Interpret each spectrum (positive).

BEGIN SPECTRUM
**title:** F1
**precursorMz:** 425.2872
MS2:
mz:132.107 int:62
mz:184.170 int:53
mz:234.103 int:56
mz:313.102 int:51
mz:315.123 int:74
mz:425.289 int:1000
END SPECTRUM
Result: Unassigned. Retention time: 395 s.

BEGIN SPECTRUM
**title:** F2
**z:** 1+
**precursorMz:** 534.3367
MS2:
mz:135.063 int:33
mz:147.115 int:28
mz:149.022 int:31
mz:197.143 int:35
mz:223.062 int:40
mz:251.047 int:131
mz:281.046 int:33
mz:281.295 int:199
mz:282.193 int:32
mz:282.277 int:1000 [C18H36NO+]
mz:297.297 int:29
mz:299.066 int:36
mz:299.305 int:275
mz:307.078 int:99
mz:307.109 int:627 [C16H20O4P+]
mz:308.109 int:140
mz:309.109 int:83
mz:310.310 int:44 [C20H40NO+]
mz:355.074 int:41
mz:363.169 int:981 [C20H28O4P+ loss of C10H21NO]
mz:363.225 int:38
mz:364.178 int:111
mz:365.166 int:49
mz:419.228 int:231
mz:420.239 int:99
mz:457.339 int:36
mz:475.289 int:64
mz:497.274 int:61
END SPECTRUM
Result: The ion is C30H49NO5P+. Confidence 0.94. Retention time: 405 s.

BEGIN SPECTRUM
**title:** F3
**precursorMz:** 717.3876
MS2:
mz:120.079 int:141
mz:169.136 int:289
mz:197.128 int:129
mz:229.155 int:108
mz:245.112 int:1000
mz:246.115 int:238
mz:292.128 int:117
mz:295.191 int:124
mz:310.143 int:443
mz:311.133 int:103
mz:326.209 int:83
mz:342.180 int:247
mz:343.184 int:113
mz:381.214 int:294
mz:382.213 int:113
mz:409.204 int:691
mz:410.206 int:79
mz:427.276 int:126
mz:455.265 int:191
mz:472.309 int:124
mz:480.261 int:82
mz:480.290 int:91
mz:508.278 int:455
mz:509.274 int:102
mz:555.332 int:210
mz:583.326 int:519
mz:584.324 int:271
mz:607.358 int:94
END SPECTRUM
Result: Unknown. Retention time: 334 s.

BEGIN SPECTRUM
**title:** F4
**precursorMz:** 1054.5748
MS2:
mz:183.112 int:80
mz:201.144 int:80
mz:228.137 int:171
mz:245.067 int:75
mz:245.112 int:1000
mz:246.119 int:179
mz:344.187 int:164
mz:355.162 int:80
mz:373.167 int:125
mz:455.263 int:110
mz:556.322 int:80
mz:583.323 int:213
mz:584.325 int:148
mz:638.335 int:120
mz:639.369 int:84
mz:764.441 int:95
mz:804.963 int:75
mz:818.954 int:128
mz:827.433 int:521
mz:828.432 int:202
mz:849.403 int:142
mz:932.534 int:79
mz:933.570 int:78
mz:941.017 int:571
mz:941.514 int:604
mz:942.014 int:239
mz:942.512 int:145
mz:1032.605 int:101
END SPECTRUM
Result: No annotation. Retention time: 337 s.

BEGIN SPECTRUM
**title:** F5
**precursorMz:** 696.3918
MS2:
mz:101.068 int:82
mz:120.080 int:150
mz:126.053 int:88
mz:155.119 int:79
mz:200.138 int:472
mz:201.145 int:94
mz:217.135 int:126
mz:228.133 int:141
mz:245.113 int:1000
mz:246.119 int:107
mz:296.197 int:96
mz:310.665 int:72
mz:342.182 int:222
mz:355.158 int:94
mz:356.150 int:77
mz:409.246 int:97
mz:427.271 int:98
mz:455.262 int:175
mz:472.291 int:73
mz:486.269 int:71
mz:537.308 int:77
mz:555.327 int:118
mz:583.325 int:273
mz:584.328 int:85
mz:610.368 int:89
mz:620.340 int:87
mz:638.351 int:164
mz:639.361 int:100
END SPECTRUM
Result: No confident match or formula. Retention time: 336 s.

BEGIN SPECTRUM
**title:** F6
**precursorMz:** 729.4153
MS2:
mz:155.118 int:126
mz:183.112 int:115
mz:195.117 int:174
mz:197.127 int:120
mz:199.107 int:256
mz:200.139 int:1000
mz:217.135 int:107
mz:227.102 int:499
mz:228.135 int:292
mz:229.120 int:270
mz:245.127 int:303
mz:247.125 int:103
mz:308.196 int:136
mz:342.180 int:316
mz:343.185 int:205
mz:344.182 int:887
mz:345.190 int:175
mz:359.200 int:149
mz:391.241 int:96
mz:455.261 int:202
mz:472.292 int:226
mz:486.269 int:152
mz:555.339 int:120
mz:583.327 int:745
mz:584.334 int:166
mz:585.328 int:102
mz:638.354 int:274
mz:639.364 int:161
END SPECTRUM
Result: Unassigned. Retention time: 349 s.

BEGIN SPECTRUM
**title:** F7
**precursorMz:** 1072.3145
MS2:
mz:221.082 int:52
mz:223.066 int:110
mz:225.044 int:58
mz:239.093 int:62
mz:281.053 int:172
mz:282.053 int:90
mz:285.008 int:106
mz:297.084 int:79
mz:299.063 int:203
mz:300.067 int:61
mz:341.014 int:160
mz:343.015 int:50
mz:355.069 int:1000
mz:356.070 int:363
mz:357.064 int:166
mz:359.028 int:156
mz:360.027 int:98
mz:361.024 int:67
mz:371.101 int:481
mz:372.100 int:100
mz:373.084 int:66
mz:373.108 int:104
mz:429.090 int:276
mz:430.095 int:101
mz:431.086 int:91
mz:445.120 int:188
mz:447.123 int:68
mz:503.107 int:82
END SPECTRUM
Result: Unknown. Retention time: 402 s.

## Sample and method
Organism: Staphylococcus aureus
Mass spectrometer: impact
Method: positive polarity, MS2
Medium: RPMI + 10% LB
Strain: D592
Time: 1.50 h
Dataset: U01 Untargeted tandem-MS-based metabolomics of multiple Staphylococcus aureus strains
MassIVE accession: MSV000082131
